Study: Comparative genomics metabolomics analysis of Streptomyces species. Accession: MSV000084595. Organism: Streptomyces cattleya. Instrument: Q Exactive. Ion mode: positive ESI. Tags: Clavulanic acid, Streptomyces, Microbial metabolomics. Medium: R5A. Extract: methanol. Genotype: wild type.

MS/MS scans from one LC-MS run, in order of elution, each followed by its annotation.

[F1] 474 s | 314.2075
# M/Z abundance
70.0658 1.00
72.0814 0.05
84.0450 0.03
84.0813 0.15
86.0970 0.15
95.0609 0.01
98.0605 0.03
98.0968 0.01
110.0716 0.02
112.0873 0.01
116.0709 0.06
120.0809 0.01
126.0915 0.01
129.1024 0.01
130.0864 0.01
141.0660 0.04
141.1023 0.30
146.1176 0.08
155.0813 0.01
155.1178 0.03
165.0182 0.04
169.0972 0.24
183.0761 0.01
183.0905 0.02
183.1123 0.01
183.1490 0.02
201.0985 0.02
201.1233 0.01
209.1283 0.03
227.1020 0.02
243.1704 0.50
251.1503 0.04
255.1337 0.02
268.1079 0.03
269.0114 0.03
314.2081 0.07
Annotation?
C15H28N3O4+; most likely C15H27N3O4 as [M+H]+. No structure assigned.
Assigned peaks: 70.0658 C4H8N+; 72.0814 C4H10N+; 84.0813 C5H10N+; 86.0970 C5H12N+; 116.0709 C5H10NO2+; 141.1023 C7H13N2O+; 146.1176 C7H16NO2+; 169.0972 C8H13N2O2+; 243.1704 C12H23N2O3+; 314.2081 C15H28N3O4+ (precursor)
Ranked candidates for C15H27N3O4 [M+H]+: CCC(C)C(NC(=O)C(C)NC(=O)C1CCCN1)C(=O)OC (in silico), p=16%; COC(=O)C(CC(C)C)NC(=O)C(C)NC(=O)C1CCCN1 (in silico), p=5%; other, p=79%

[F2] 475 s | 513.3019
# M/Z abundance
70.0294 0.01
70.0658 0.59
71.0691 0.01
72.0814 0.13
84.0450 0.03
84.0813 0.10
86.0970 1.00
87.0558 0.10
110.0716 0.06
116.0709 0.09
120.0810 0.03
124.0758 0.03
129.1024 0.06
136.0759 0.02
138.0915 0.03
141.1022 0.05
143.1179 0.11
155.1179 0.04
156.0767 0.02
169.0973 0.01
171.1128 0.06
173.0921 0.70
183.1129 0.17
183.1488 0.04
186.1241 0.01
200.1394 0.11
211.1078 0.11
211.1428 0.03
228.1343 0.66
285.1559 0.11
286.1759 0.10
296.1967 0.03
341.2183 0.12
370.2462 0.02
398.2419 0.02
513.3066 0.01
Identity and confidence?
C23H41N6O7+; most likely C23H40N6O7 as [M+H]+. No structure assigned.
Assigned peaks: 70.0658 C4H8N+; 72.0814 C4H10N+; 84.0813 C5H10N+; 86.0970 C5H12N+; 87.0558 C3H7N2O+; 110.0716 C5H8N3+; 116.0709 C5H10NO2+; 129.1024 C6H13N2O+; 141.1022 C7H13N2O+; 143.1179 C7H15N2O+; 155.1179 C8H15N2O+; 171.1128 C8H15N2O2+; 173.0921 C7H13N2O3+; 183.1129 C9H15N2O2+; 183.1488 C10H19N2O+; 200.1394 C9H18N3O2+; 211.1078 C10H15N2O3+; 228.1343 C10H18N3O3+; 285.1559 C12H21N4O4+; 286.1759 C13H24N3O4+; 341.2183 C16H29N4O4+; 513.3066 C23H41N6O7+ (precursor)

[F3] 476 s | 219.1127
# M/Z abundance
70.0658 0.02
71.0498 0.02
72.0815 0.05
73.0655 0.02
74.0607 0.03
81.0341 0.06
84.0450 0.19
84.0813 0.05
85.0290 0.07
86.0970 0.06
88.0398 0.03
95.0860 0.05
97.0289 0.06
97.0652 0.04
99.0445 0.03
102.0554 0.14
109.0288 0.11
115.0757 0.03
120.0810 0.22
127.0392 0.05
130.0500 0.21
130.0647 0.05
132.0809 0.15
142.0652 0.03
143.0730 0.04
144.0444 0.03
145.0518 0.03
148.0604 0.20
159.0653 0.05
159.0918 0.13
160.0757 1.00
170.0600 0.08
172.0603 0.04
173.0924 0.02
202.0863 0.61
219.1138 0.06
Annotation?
C12H15N2O2+; most likely C12H14N2O2 as [M+H]+. No structure assigned.
Assigned peaks: 72.0815 C4H10N+; 81.0341 C5H5O+; 84.0450 C4H6NO+; 84.0813 C5H10N+; 85.0290 C4H5O2+; 95.0860 C7H11+; 97.0289 C5H5O2+; 102.0554 C4H8NO2+; 109.0288 C6H5O2+; 120.0810 C8H10N+; 130.0647 C9H8N+; 132.0809 C9H10N+; 159.0918 C10H11N2+; 160.0757 C10H10NO+; 170.0600 C11H8NO+; 202.0863 C12H12NO2+; 219.1138 C12H15N2O2+ (precursor)

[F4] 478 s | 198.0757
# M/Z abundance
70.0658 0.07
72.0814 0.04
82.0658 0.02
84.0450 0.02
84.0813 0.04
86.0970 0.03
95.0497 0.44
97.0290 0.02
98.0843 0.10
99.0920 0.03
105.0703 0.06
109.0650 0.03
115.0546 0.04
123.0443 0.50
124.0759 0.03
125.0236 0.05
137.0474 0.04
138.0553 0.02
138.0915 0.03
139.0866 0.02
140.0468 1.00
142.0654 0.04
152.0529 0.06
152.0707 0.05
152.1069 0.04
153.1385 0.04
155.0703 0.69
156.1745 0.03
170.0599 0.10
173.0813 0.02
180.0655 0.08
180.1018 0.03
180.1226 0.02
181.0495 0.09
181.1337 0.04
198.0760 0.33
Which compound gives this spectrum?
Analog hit: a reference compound | COc1cc(O)c(C(C)=O)cc1OC | [M+H]+ | delta +0.9952 | +N -CH. Formula C9H11NO4, [M+H]+. The scaffold is a hypothesis.
Assigned peaks: 95.0497 C6H7O+; 123.0443 C7H7O2+; 125.0236 C6H5O3+; 140.0468 C7H8O3+•; 152.0707 C8H10NO2+; 155.0703 C8H11O3+; 180.0655 C9H10NO3+; 198.0760 C9H12NO4+ (precursor)

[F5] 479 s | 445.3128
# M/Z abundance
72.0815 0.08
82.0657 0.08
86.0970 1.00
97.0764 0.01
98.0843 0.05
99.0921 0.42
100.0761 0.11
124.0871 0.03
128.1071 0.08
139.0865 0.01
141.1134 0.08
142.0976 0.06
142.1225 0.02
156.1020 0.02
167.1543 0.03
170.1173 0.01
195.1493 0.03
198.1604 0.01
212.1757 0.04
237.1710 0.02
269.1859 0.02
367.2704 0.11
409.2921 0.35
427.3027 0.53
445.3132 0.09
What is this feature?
C20H41N6O5+; most likely C20H40N6O5 as [M+H]+. No structure assigned. Class: Carboxylic acids and derivatives.
Assigned peaks: 72.0815 C4H10N+; 82.0657 C5H8N+; 86.0970 C5H12N+; 99.0921 C5H11N2+; 100.0761 C5H10NO+; 128.1071 C7H14NO+; 141.1134 C6H13N4+; 142.0976 C6H12N3O+; 367.2704 C19H35N4O3+; 409.2921 C20H37N6O3+; 427.3027 C20H39N6O4+; 445.3132 C20H41N6O5+ (precursor)

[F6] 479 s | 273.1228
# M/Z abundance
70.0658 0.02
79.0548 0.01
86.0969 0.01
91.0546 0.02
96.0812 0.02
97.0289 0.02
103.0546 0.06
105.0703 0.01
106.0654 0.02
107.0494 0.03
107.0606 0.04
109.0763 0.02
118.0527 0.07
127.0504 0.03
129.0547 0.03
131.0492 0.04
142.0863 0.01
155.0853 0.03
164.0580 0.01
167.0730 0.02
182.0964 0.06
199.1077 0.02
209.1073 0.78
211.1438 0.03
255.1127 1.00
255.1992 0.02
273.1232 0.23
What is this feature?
C15H17N2O3+; most likely C15H16N2O3 as [M+H]+. No structure assigned.
Assigned peaks: 103.0546 C8H7+; 107.0606 C6H7N2+; 182.0964 C13H12N+; 209.1073 C14H13N2+; 255.1127 C15H15N2O2+; 273.1232 C15H17N2O3+ (precursor)

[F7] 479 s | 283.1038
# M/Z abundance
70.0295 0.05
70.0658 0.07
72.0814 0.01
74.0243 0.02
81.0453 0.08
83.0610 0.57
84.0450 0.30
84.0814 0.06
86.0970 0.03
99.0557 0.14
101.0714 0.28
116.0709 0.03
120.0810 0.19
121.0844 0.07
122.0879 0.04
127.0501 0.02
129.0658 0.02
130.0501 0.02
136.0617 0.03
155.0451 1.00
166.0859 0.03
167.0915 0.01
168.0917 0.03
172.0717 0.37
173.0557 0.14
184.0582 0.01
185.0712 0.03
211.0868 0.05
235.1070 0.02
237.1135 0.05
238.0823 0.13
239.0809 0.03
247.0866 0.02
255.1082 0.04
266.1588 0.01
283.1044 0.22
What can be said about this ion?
Ion formula C11H15N4O5+; adduct and structure open. Class: Carboxylic acids and derivatives.
Assigned peaks: 70.0295 C3H4NO+; 70.0658 C4H8N+; 81.0453 C4H5N2+; 83.0610 C4H7N2+; 84.0450 C4H6NO+; 84.0814 C5H10N+; 99.0557 C4H7N2O+; 101.0714 C4H9N2O+; 120.0810 C8H10N+; 155.0451 C6H7N2O3+; 172.0717 C6H10N3O3+; 173.0557 C6H9N2O4+; 238.0823 C10H12N3O4+; 283.1044 C11H15N4O5+ (precursor)

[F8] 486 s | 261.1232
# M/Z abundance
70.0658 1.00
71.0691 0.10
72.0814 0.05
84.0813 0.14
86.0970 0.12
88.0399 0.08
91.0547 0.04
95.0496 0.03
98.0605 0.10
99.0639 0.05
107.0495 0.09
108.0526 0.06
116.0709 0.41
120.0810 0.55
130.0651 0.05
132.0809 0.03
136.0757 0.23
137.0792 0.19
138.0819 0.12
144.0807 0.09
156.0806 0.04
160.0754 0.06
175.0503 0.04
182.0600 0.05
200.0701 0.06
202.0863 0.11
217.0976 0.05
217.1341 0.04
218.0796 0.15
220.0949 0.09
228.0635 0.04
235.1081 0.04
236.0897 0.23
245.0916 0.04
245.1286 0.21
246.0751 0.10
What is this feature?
C14H17N2O3+; most likely C14H16N2O3 as [M+H]+. No structure assigned.
Assigned peaks: 70.0658 C4H8N+; 72.0814 C4H10N+; 84.0813 C5H10N+; 86.0970 C5H12N+; 88.0399 C3H6NO2+; 91.0547 C7H7+; 98.0605 C5H8NO+; 107.0495 C7H7O+; 116.0709 C5H10NO2+; 120.0810 C8H10N+; 130.0651 C9H8N+; 136.0757 C8H10NO+; 144.0807 C10H10N+; 156.0806 C11H10N+; 160.0754 C10H10NO+; 182.0600 C12H8NO+; 200.0701 C12H10NO2+; 202.0863 C12H12NO2+; 217.0976 C12H13N2O2+; 217.1341 C13H17N2O+; 235.1081 C12H15N2O3+; 245.0916 C13H13N2O3+
Ranked candidates for C14H16N2O3 [M+H]+: cyclo(tyrosyl-prolyl), O=C1NC(Cc2ccc(O)cc2)C(=O)N2CCCC12, p=34%; other, p=66%

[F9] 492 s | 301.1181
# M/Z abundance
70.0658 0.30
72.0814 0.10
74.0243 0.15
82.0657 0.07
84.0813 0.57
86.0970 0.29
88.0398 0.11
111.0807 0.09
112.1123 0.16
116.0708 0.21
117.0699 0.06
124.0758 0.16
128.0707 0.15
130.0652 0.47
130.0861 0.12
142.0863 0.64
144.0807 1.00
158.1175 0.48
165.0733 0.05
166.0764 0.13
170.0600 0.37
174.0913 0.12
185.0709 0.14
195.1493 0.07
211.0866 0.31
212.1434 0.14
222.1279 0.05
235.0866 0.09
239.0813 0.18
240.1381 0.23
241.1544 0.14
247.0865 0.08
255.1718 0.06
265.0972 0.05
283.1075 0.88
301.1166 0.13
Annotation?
C16H17N2O4+; most likely C16H16N2O4 as [M+H]+. No structure assigned.
Assigned peaks: 70.0658 C4H8N+; 72.0814 C4H10N+; 74.0243 C2H4NO2+; 82.0657 C5H8N+; 84.0813 C5H10N+; 88.0398 C3H6NO2+; 111.0807 C7H11O+; 116.0708 C5H10NO2+; 117.0699 C9H9+; 124.0758 C7H10NO+; 128.0707 C6H10NO2+; 130.0652 C9H8N+; 130.0861 C6H12NO2+; 142.0863 C7H12NO2+; 144.0807 C10H10N+; 170.0600 C11H8NO+; 174.0913 C11H12NO+; 185.0709 C11H9N2O+; 211.0866 C13H11N2O+; 235.0866 C15H11N2O+; 239.0813 C14H11N2O2+; 247.0865 C16H11N2O+; 265.0972 C16H13N2O2+; 283.1075 C16H15N2O3+; 301.1166 C16H17N2O4+ (precursor)

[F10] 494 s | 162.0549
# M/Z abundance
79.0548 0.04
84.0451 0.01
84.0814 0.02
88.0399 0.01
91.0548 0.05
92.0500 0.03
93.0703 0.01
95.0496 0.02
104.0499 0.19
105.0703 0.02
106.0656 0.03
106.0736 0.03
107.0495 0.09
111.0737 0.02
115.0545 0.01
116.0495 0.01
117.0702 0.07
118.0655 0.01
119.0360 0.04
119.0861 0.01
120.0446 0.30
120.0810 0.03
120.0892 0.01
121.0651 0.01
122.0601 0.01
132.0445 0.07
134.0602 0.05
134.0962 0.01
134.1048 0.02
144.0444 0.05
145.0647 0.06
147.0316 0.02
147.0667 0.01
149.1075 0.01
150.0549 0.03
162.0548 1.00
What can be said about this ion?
Ion formula C9H8NO2+; adduct and structure open.
Assigned peaks: 79.0548 C6H7+; 91.0548 C7H7+; 92.0500 C6H6N+; 95.0496 C6H7O+; 104.0499 C7H6N+; 106.0656 C7H8N+; 107.0495 C7H7O+; 119.0360 C7H5NO+•; 120.0446 C7H6NO+; 132.0445 C8H6NO+; 134.0602 C8H8NO+; 144.0444 C9H6NO+; 162.0548 C9H8NO2+ (precursor)

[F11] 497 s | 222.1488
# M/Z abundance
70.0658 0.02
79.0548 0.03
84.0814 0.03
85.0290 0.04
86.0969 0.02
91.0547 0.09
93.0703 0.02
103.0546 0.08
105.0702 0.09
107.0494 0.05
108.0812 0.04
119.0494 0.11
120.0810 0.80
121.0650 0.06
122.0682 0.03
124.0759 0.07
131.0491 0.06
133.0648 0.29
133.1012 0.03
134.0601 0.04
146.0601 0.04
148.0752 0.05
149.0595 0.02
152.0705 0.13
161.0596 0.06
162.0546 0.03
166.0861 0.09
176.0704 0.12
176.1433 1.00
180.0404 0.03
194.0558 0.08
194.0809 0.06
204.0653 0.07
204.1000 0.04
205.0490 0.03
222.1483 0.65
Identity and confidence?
Ion formula C13H20NO2+; adduct and structure open.
Assigned peaks: 85.0290 C4H5O2+; 91.0547 C7H7+; 103.0546 C8H7+; 105.0702 C8H9+; 107.0494 C7H7O+; 108.0812 C7H10N+; 119.0494 C8H7O+; 120.0810 C8H10N+; 121.0650 C8H9O+; 124.0759 C7H10NO+; 133.0648 C9H9O+; 148.0752 C9H10NO+; 152.0705 C8H10NO2+; 166.0861 C9H12NO2+; 176.1433 C12H18N+; 222.1483 C13H20NO2+ (precursor)

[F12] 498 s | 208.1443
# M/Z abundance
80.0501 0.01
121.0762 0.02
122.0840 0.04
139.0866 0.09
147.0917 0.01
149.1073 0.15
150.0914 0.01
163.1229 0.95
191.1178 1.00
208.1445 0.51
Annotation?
C11H18N3O+; most likely C11H17N3O as [M+H]+. No structure assigned.
Assigned peaks: 139.0866 C7H11N2O+; 149.1073 C9H13N2+; 163.1229 C10H15N2+; 191.1178 C11H15N2O+; 208.1445 C11H18N3O+ (precursor)
